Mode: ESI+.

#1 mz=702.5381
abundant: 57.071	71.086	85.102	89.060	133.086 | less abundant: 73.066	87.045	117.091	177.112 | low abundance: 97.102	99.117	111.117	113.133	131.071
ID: Ion C35H76NO12+, likely [M+NH4]+ of C35H72O12; structure open. Observed at 4621 s.
Peak formulas, by exact mass: 57.071 = C4H9+ | 71.086 = C5H11+ | 73.066 = C4H9O+ | 85.102 = C6H13+ | 87.045 = C4H7O2+ | 89.060 = C4H9O2+ | 111.117 = C8H15+ | 117.091 = C6H13O2+ | 133.086 = C6H13O3+ | 177.112 = C8H17O4+
Chance of each structure for C35H72O12 [M+NH4]+: CCCCCCCCCCCCCOCCOCCOCCOCCOCCOCCOCCOCCOCCOCCOCCO, p=0.30 | CC(C)CCCCCCCCCCOCCOCCOCCOCCOCCOCCOCCOCCOCCOCCOCCO, p=0.08 | other, p=0.62

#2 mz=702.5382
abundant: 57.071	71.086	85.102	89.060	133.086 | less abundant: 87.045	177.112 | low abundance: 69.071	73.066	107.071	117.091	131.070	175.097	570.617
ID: Ion C35H76NO12+, likely [M+NH4]+ of C35H72O12; structure open. Observed at 4617 s.
Peak formulas, by exact mass: 57.071 = C4H9+ | 71.086 = C5H11+ | 85.102 = C6H13+ | 87.045 = C4H7O2+ | 89.060 = C4H9O2+ | 133.086 = C6H13O3+ | 177.112 = C8H17O4+
Chance of each structure for C35H72O12 [M+NH4]+: CCCCCCCCCCCCCOCCOCCOCCOCCOCCOCCOCCOCCOCCOCCOCCO, p=0.30 | CC(C)CCCCCCCCCCOCCOCCOCCOCCOCCOCCOCCOCCOCCOCCOCCO, p=0.08 | other, p=0.62

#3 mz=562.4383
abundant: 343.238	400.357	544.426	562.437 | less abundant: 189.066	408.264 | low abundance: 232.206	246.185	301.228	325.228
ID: No confident match or formula. Observed at 4614 s.

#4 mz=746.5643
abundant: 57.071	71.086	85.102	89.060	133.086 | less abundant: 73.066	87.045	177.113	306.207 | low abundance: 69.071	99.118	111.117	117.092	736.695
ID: Ion C37H80NO13+, likely [M+NH4]+ of C37H76O13; structure open. Observed at 4618 s.
Peak formulas, by exact mass: 57.071 = C4H9+ | 71.086 = C5H11+ | 73.066 = C4H9O+ | 85.102 = C6H13+ | 87.045 = C4H7O2+ | 89.060 = C4H9O2+ | 117.092 = C6H13O2+ | 133.086 = C6H13O3+ | 177.113 = C8H17O4+
Chance of each structure for C37H76O13 [M+NH4]+: CCCCCCCCCCCCCOCCOCCOCCOCCOCCOCCOCCOCCOCCOCCOCCOCCO, p=0.30 | CC(C)CCCCCCCCCCOCCOCCOCCOCCOCCOCCOCCOCCOCCOCCOCCOCCO, p=0.06 | other, p=0.64

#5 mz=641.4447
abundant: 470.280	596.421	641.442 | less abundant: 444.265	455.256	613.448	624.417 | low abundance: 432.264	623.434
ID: No confident match or formula. Observed at 4547 s.

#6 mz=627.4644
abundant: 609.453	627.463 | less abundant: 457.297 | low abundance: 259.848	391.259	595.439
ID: Ion C39H63O6+; neutral C39H62O6, RDBE 9; structure open. Observed at 4594 s.
Peak formulas, by exact mass: 457.297 = C28H41O5+ | 595.439 = C38H59O5+ | 609.453 = C39H61O5+ | 627.463 = C39H63O6+ (precursor)

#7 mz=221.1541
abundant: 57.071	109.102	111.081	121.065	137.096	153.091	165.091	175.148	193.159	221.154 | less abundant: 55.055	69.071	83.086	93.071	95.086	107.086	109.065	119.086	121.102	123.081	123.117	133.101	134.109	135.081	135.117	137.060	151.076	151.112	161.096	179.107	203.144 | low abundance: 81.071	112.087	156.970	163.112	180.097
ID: Ion formula C14H21O2+; adduct and structure open. Observed at 4606 s.
Peak formulas, by exact mass: 55.055 = C4H7+ | 57.071 = C4H9+ | 69.071 = C5H9+ | 83.086 = C6H11+ | 93.071 = C7H9+ | 95.086 = C7H11+ | 107.086 = C8H11+ | 109.065 = C7H9O+ | 109.102 = C8H13+ | 111.081 = C7H11O+ | 119.086 = C9H11+ | 121.065 = C8H9O+ | 121.102 = C9H13+ | 123.081 = C8H11O+ | 123.117 = C9H15+ | 133.101 = C10H13+ | 134.109 = C10H14+• | 135.081 = C9H11O+ | 135.117 = C10H15+ | 137.060 = C8H9O2+ | 137.096 = C9H13O+ | 151.076 = C9H11O2+ | 151.112 = C10H15O+ | 153.091 = C9H13O2+ | 161.096 = C11H13O+ | 163.112 = C11H15O+ | 165.091 = C10H13O2+ | 175.148 = C13H19+ | 193.159 = C13H21O+ | 203.144 = C14H19O+ | 221.154 = C14H21O2+ (precursor)

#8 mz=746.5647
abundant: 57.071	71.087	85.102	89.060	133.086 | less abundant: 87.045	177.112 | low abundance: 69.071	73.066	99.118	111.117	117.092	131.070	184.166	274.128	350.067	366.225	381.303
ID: Ion C37H80NO13+, likely [M+NH4]+ of C37H76O13; structure open. Observed at 4616 s.
Peak formulas, by exact mass: 57.071 = C4H9+ | 71.087 = C5H11+ | 73.066 = C4H9O+ | 85.102 = C6H13+ | 87.045 = C4H7O2+ | 89.060 = C4H9O2+ | 117.092 = C6H13O2+ | 133.086 = C6H13O3+ | 177.112 = C8H17O4+
Chance of each structure for C37H76O13 [M+NH4]+: CCCCCCCCCCCCCOCCOCCOCCOCCOCCOCCOCCOCCOCCOCCOCCOCCO, p=0.30 | CC(C)CCCCCCCCCCOCCOCCOCCOCCOCCOCCOCCOCCOCCOCCOCCOCCO, p=0.06 | other, p=0.64

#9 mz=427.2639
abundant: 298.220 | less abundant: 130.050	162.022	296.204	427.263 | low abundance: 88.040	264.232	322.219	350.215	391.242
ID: Unassigned. Observed at 4589 s.

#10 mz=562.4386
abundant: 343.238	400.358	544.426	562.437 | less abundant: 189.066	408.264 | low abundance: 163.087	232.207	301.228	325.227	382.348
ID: Unknown. Observed at 4615 s.

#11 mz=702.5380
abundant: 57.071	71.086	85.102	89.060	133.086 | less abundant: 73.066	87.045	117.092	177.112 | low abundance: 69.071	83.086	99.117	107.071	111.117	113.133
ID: Ion C35H76NO12+, likely [M+NH4]+ of C35H72O12; structure open. Likely class: Organooxygen compounds. Observed at 4618 s.
Peak formulas, by exact mass: 57.071 = C4H9+ | 71.086 = C5H11+ | 73.066 = C4H9O+ | 85.102 = C6H13+ | 87.045 = C4H7O2+ | 89.060 = C4H9O2+ | 117.092 = C6H13O2+ | 133.086 = C6H13O3+ | 177.112 = C8H17O4+
Chance of each structure for C35H72O12 [M+NH4]+: CCCCCCCCCCCCCOCCOCCOCCOCCOCCOCCOCCOCCOCCOCCOCCO, p=0.30 | CC(C)CCCCCCCCCCOCCOCCOCCOCCOCCOCCOCCOCCOCCOCCOCCO, p=0.08 | other, p=0.62

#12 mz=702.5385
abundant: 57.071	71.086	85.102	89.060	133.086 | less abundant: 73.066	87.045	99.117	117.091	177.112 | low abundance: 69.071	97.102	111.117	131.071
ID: Ion C35H76NO12+, likely [M+NH4]+ of C35H72O12; structure open. Observed at 4620 s.
Peak formulas, by exact mass: 57.071 = C4H9+ | 71.086 = C5H11+ | 73.066 = C4H9O+ | 85.102 = C6H13+ | 87.045 = C4H7O2+ | 89.060 = C4H9O2+ | 99.117 = C7H15+ | 117.091 = C6H13O2+ | 133.086 = C6H13O3+
Chance of each structure for C35H72O12 [M+NH4]+: CCCCCCCCCCCCCOCCOCCOCCOCCOCCOCCOCCOCCOCCOCCOCCO, p=0.30 | CC(C)CCCCCCCCCCOCCOCCOCCOCCOCCOCCOCCOCCOCCOCCOCCO, p=0.08 | other, p=0.62

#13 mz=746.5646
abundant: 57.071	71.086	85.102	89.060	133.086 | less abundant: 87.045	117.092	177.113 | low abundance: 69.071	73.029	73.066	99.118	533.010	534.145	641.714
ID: Ion C37H80NO13+, likely [M+NH4]+ of C37H76O13; structure open. Likely class: Organooxygen compounds. Observed at 4617 s.
Peak formulas, by exact mass: 57.071 = C4H9+ | 71.086 = C5H11+ | 85.102 = C6H13+ | 87.045 = C4H7O2+ | 89.060 = C4H9O2+ | 117.092 = C6H13O2+ | 133.086 = C6H13O3+ | 177.113 = C8H17O4+
Chance of each structure for C37H76O13 [M+NH4]+: CCCCCCCCCCCCCOCCOCCOCCOCCOCCOCCOCCOCCOCCOCCOCCOCCO, p=0.30 | CC(C)CCCCCCCCCCOCCOCCOCCOCCOCCOCCOCCOCCOCCOCCOCCOCCO, p=0.06 | other, p=0.64

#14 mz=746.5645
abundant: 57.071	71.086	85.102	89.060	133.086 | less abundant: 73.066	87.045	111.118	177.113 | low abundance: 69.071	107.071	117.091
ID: Ion C37H80NO13+, likely [M+NH4]+ of C37H76O13; structure open. Likely class: Organooxygen compounds. Observed at 4621 s.
Peak formulas, by exact mass: 57.071 = C4H9+ | 71.086 = C5H11+ | 73.066 = C4H9O+ | 85.102 = C6H13+ | 87.045 = C4H7O2+ | 89.060 = C4H9O2+ | 111.118 = C8H15+ | 117.091 = C6H13O2+ | 133.086 = C6H13O3+ | 177.113 = C8H17O4+
Chance of each structure for C37H76O13 [M+NH4]+: CCCCCCCCCCCCCOCCOCCOCCOCCOCCOCCOCCOCCOCCOCCOCCOCCO, p=0.30 | CC(C)CCCCCCCCCCOCCOCCOCCOCCOCCOCCOCCOCCOCCOCCOCCOCCO, p=0.06 | other, p=0.64

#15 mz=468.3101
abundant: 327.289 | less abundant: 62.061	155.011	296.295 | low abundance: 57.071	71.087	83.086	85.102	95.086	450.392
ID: [M+H]+ of LPE 17:0, C22H46NO7P (rule-based lipid annotation). Branching and the place of the chain on the backbone are not determined. Observed at 4548 s.
Peak formulas, by exact mass: 62.061 = C2H8NO+ | 95.086 = C7H11+ | 155.011 = C3H8O5P+

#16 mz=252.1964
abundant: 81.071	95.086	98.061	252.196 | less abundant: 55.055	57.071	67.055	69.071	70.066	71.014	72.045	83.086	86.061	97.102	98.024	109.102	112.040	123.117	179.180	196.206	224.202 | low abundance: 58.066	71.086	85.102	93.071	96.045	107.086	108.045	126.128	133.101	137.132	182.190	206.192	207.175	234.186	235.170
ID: Ion formula C15H26NO2+; adduct and structure open. Observed at 4591 s.
Peak formulas, by exact mass: 55.055 = C4H7+ | 57.071 = C4H9+ | 58.066 = C3H8N+ | 67.055 = C5H7+ | 69.071 = C5H9+ | 70.066 = C4H8N+ | 71.014 = C3H3O2+ | 71.086 = C5H11+ | 72.045 = C3H6NO+ | 81.071 = C6H9+ | 83.086 = C6H11+ | 86.061 = C4H8NO+ | 95.086 = C7H11+ | 96.045 = C5H6NO+ | 97.102 = C7H13+ | 98.024 = C4H4NO2+ | 98.061 = C5H8NO+ | 107.086 = C8H11+ | 109.102 = C8H13+ | 112.040 = C5H6NO2+ | 123.117 = C9H15+ | 133.101 = C10H13+ | 179.180 = C13H23+ | 207.175 = C14H23O+ | 224.202 = C14H26NO+ | 234.186 = C15H24NO+ | 235.170 = C15H23O2+ | 252.196 = C15H26NO2+ (precursor)

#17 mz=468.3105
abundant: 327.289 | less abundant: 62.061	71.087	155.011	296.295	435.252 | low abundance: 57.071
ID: Fragments are those of a lysophosphatidylethanolamine. Mass fits LPE 17:0, C22H46NO7P, as [M+H]+. Observed at 4556 s.
Peak formulas, by exact mass: 57.071 = C4H9+ | 62.061 = C2H8NO+ | 71.087 = C5H11+ | 155.011 = C3H8O5P+ | 296.295 = C19H38NO+

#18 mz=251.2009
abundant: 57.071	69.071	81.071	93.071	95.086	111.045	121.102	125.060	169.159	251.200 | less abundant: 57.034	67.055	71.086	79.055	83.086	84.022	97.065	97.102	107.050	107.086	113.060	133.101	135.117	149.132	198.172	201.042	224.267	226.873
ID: Ion formula C16H27O2+; adduct and structure open. Observed at 4597 s.
Peak formulas, by exact mass: 57.034 = C3H5O+ | 57.071 = C4H9+ | 67.055 = C5H7+ | 69.071 = C5H9+ | 71.086 = C5H11+ | 79.055 = C6H7+ | 81.071 = C6H9+ | 83.086 = C6H11+ | 93.071 = C7H9+ | 95.086 = C7H11+ | 97.065 = C6H9O+ | 97.102 = C7H13+ | 107.050 = C7H7O+ | 107.086 = C8H11+ | 111.045 = C6H7O2+ | 113.060 = C6H9O2+ | 121.102 = C9H13+ | 125.060 = C7H9O2+ | 133.101 = C10H13+ | 135.117 = C10H15+ | 169.159 = C11H21O+ | 251.200 = C16H27O2+ (precursor)

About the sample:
Organism: Streptomyces coelicolor
MS platform: Diones UltiMate 3000
Preparation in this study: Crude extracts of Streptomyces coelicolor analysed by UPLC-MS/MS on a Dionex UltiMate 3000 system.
Dataset: Streptomyces data August 2019
